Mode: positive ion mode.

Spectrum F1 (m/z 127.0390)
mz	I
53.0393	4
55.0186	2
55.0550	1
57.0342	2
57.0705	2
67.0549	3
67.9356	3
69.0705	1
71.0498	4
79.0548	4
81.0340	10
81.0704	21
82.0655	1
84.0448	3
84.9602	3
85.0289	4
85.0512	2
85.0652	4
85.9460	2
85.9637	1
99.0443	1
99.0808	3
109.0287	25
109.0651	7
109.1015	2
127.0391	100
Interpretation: The ion is C6H7O3+. It comes off at 2.1 min.
Peak formulas, by exact mass: 127.0391 precursor | 109.0287 C6H5O2+ (loss of H2O) | 99.0443 C5H7O2+ (loss of CO) | 85.0289 C4H5O2+ (loss of C2H2O) | 81.0340 C5H5O+ (loss of CH2O2) | 71.0498 C4H7O+ (loss of C2O2) | 57.0342 C3H5O+ (loss of C3H2O2) | 55.0550 C4H7+ (loss of C2O3) | 55.0186 C3H3O+ (loss of C3H4O2) | 53.0393 C4H5+ (loss of C2H2O3)

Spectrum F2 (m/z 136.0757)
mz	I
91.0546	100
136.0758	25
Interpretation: The ion is C8H10NO+. Likely class: Benzene and substituted derivatives. It comes off at 2.1 min.
Peak formulas, by exact mass: 136.0758 precursor | 91.0546 C7H7+ (loss of CH3NO)

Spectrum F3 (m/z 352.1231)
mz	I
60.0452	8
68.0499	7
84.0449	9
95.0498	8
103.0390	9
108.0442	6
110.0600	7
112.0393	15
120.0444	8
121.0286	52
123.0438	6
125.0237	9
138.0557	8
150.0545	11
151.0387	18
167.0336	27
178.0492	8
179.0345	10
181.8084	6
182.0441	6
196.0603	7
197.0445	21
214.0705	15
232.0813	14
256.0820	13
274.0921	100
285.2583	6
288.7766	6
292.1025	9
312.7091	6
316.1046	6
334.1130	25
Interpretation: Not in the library, but it fragments like Aceneuramic acid (CC(=O)NC(C(O)CC(=O)C(=O)O)C(O)C(O)C(O)CO) offset by +42.0106 = +C2H2O. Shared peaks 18, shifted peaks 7. So [M+H]+ of C13H21NO10. Probably an acetyl group added; the site is not known. The scaffold is a hypothesis. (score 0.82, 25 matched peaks). It comes off at 2.1 min.
Peak formulas, by exact mass: 334.1130 C13H20NO9+ (loss of H2O) | 316.1046 C13H18NO8+ (loss of 2 H2O) | 292.1025 C11H18NO8+ (loss of C2H4O2) | 274.0921 C11H16NO7+ (loss of C2H6O3) | 256.0820 C11H14NO6+ (loss of C2H8O4) | 232.0813 C9H14NO6+ | 179.0345 C9H7O4+ | 167.0336 C8H7O4+ | 151.0387 C8H7O3+ | 150.0545 C8H8NO2+ | 138.0557 C7H8NO2+ | 125.0237 C6H5O3+ | 123.0438 C7H7O2+ | 121.0286 C7H5O2+ | 120.0444 C7H6NO+ | 112.0393 C5H6NO2+ | 110.0600 C6H8NO+ | 108.0442 C6H6NO+ | 103.0390 C4H7O3+ | 95.0498 C6H7O+ | 84.0449 C4H6NO+ | 68.0499 C4H6N+ | 60.0452 C2H6NO+

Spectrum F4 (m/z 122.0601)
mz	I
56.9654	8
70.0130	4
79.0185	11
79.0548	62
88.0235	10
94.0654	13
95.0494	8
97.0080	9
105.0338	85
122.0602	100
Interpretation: The ion is C7H8NO+. Likely class: Benzene and substituted derivatives. It comes off at 2.2 min.
Peak formulas, by exact mass: 122.0602 precursor | 105.0338 C7H5O+ (loss of NH3) | 95.0494 C6H7O+ (loss of HCN) | 94.0654 C6H8N+ (loss of CO) | 79.0548 C6H7+ (loss of HNCO) | 79.0185 C5H3O+ (loss of C2H5N)

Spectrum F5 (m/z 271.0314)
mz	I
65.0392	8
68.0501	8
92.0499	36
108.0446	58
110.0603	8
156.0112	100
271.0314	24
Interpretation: [M+H]+ of sulfamethizole (C9H10N4O2S2); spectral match. Cc1nnc(NS(=O)(=O)c2ccc(N)cc2)s1. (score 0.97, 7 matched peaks). It comes off at 2.3 min.
Peak formulas, by exact mass: 271.0314 precursor | 156.0112 C6H6NO2S+ | 110.0603 C6H8NO+ | 108.0446 C6H6NO+ | 92.0499 C6H6N+ | 68.0501 C4H6N+ | 65.0392 C5H5+

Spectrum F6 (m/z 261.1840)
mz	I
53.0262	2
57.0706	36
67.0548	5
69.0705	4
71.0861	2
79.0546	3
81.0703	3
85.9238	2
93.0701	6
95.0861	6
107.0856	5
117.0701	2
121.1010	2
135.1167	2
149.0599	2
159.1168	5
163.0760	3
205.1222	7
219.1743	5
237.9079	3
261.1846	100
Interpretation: The ion is C17H25O2+. It comes off at 2.4 min.
Peak formulas, by exact mass: 261.1846 precursor | 219.1743 C15H23O+ (loss of C2H2O) | 205.1222 C13H17O2+ (loss of C4H8) | 163.0760 C10H11O2+ (loss of C7H14) | 159.1168 C12H15+ | 149.0599 C9H9O2+ | 135.1167 C10H15+ | 121.1010 C9H13+ | 117.0701 C9H9+ | 107.0856 C8H11+ | 95.0861 C7H11+ | 93.0701 C7H9+ | 81.0703 C6H9+ | 79.0546 C6H7+ | 71.0861 C5H11+ | 69.0705 C5H9+ | 67.0548 C5H7+ | 57.0706 C4H9+

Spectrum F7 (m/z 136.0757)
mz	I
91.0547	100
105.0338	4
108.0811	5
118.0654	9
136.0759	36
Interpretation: The ion is C8H10NO+. Likely class: Benzene and substituted derivatives. It comes off at 2.4 min.
Peak formulas, by exact mass: 136.0759 precursor | 118.0654 C8H8N+ (loss of H2O) | 108.0811 C7H10N+ (loss of CO) | 105.0338 C7H5O+ (loss of CH5N) | 91.0547 C7H7+ (loss of CH3NO)

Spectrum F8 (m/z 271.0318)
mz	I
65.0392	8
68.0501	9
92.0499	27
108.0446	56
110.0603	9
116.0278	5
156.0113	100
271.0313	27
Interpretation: C9H10N4O2S2, seen as [M+H]+. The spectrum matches sulfamethizole, Cc1nnc(NS(=O)(=O)c2ccc(N)cc2)s1 (MSI level 2). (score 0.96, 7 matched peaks). It comes off at 2.5 min.
Peak formulas, by exact mass: 271.0313 precursor | 156.0113 C6H6NO2S+ | 116.0278 C3H6N3S+ | 110.0603 C6H8NO+ | 108.0446 C6H6NO+ | 92.0499 C6H6N+ | 68.0501 C4H6N+ | 65.0392 C5H5+

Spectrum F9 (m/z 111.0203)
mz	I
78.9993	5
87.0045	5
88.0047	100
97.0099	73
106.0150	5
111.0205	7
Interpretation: Unknown. It comes off at 2.6 min.

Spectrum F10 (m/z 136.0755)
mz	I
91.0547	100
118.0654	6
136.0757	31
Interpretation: The ion is C8H10NO+. Likely class: Benzene and substituted derivatives. It comes off at 2.6 min.
Peak formulas, by exact mass: 136.0757 precursor | 118.0654 C8H8N+ (loss of H2O) | 91.0547 C7H7+ (loss of CH3NO)

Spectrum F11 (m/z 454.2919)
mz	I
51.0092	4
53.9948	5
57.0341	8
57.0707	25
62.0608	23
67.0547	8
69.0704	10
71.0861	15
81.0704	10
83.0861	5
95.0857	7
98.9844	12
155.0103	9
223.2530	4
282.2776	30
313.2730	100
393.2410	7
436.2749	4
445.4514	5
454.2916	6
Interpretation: Fragments are those of a lysophosphatidylethanolamine. Mass fits LPE 16:0, C21H44NO7P, as [M+H]+. It comes off at 2.7 min.
Peak formulas, by exact mass: 454.2916 precursor | 393.2410 C19H38O6P+ (loss of C2H7NO) | 155.0103 C3H8O5P+ | 98.9844 H4O4P+ | 95.0857 C7H11+ | 83.0861 C6H11+ | 81.0704 C6H9+ | 71.0861 C5H11+ | 69.0704 C5H9+ | 67.0547 C5H7+ | 62.0608 C2H8NO+ | 57.0707 C4H9+ | 57.0341 C3H5O+

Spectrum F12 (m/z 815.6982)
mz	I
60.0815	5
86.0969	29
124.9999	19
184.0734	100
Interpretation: Level 3: SM 42:1;O2 | C47H95N2O6P | [M+H]+. It comes off at 2.7 min.
Peak formulas, by exact mass: 184.0734 C5H15NO4P+ | 124.9999 C2H6O4P+ | 86.0969 C5H12N+ | 60.0815 C3H10N+

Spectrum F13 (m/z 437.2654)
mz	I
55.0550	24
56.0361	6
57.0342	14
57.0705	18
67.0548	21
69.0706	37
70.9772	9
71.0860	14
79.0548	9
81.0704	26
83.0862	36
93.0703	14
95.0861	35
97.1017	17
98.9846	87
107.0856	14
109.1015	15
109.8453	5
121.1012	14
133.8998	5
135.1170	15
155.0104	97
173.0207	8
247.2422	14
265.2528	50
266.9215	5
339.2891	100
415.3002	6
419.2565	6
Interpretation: C21H41O7P, [M+H]+: LPA 18:1 or an isomer (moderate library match). (lysophosphatidic acid). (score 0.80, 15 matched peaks). It comes off at 2.7 min.
Peak formulas, by exact mass: 339.2891 C21H39O3+ (loss of H3PO4) | 265.2528 C18H33O+ | 247.2422 C18H31+ | 173.0207 C3H10O6P+ | 155.0104 C3H8O5P+ | 135.1170 C10H15+ | 121.1012 C9H13+ | 109.1015 C8H13+ | 107.0856 C8H11+ | 98.9846 H4O4P+ | 97.1017 C7H13+ | 95.0861 C7H11+ | 93.0703 C7H9+ | 83.0862 C6H11+ | 81.0704 C6H9+

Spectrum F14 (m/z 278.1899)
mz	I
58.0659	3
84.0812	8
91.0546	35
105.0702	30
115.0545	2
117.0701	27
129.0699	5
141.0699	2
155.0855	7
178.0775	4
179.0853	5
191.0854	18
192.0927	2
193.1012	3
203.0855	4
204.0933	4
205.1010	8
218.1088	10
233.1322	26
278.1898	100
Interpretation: [M+H]+ of Amitriptyline (C20H23N); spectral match. CN(C)CCC=C1c2ccccc2CCc2ccccc21. (Benzenoids > Dibenzocycloheptenes). It comes off at 2.7 min.
Peak formulas, by exact mass: 278.1898 precursor | 233.1322 C18H17+ (loss of C2H7N) | 218.1088 C17H14+• | 205.1010 C16H13+ (loss of C4H11N) | 204.0933 C16H12+• | 193.1012 C15H13+ (loss of C5H11N) | 191.0854 C15H11+ (loss of C5H13N) | 179.0853 C14H11+ (loss of C6H13N) | 178.0775 C14H10+• | 155.0855 C12H11+ | 141.0699 C11H9+ | 129.0699 C10H9+ | 117.0701 C9H9+ | 115.0545 C9H7+ | 105.0702 C8H9+ | 91.0546 C7H7+ benzyl/tropylium | 84.0812 C5H10N+ | 58.0659 C3H8N+ dimethyliminium

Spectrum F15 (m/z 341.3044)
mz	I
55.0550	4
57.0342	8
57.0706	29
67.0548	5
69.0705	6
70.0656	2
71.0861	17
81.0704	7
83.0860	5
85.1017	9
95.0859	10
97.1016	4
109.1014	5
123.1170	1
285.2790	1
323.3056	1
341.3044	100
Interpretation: The ion is C21H41O3+. Likely class: Glycerolipids. May be an in-source fragment. It comes off at 2.7 min.
Peak formulas, by exact mass: 341.3044 precursor | 285.2790 C18H37O2+ (loss of C3H4O) | 123.1170 C9H15+ | 109.1014 C8H13+ | 97.1016 C7H13+ | 95.0859 C7H11+ | 85.1017 C6H13+ | 83.0860 C6H11+ | 81.0704 C6H9+ | 71.0861 C5H11+ | 69.0705 C5H9+ | 67.0548 C5H7+ | 57.0706 C4H9+ | 57.0342 C3H5O+ | 55.0550 C4H7+

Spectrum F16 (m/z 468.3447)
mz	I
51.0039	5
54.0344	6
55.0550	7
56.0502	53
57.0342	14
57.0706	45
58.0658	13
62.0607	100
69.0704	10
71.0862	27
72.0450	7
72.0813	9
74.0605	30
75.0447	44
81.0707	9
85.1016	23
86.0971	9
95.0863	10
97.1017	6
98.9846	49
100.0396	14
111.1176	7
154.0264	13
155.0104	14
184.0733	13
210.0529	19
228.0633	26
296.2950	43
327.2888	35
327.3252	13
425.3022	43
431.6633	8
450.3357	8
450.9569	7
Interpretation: The ion is C23H51NO6P+. It comes off at 2.7 min.
Peak formulas, by exact mass: 450.3357 C23H49NO5P+ (loss of H2O) | 425.3022 C21H46O6P+ (loss of C2H5N) | 296.2950 C19H38NO+ | 228.0633 C6H15NO6P+ | 210.0529 C6H13NO5P+ | 184.0733 C5H15NO4P+ | 155.0104 C3H8O5P+ | 154.0264 C3H9NO4P+ | 111.1176 C8H15+ | 100.0396 C4H6NO2+ | 98.9846 H4O4P+ | 97.1017 C7H13+ | 95.0863 C7H11+ | 86.0971 C5H12N+ | 85.1016 C6H13+ | 81.0707 C6H9+ | 75.0447 C3H7O2+ | 74.0605 C3H8NO+ | 72.0813 C4H10N+ | 72.0450 C3H6NO+ | 71.0862 C5H11+ | 69.0704 C5H9+ | 62.0607 C2H8NO+ | 58.0658 C3H8N+ | 57.0706 C4H9+ | 57.0342 C3H5O+ | 56.0502 C3H6N+ | 55.0550 C4H7+ | 54.0344 C3H4N+

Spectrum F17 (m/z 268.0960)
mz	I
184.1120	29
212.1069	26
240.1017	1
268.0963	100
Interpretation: The ion is C16H14NO3+. Likely class: Coumarins and derivatives. It comes off at 2.8 min.
Ranked candidates for C16H15NO4 [M+H-H2O]+: Coumarin 343, O=C(O)c1cc2cc3c4c(c2oc1=O)CCCN4CCC3 0.30 | other 0.70
Peak formulas, by exact mass: 268.0963 precursor | 240.1017 C15H14NO2+ (loss of CO) | 212.1069 C14H14NO+ (loss of C2O2) | 184.1120 C13H14N+ (loss of C3O3)

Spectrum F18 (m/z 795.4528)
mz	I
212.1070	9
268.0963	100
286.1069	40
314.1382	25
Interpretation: Not annotated. It comes off at 2.8 min.

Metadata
Acquired on: Q Exactive Plus
Run details: method: C8 column, positive mode, Q Exactive Plus; run type: standard
Dataset: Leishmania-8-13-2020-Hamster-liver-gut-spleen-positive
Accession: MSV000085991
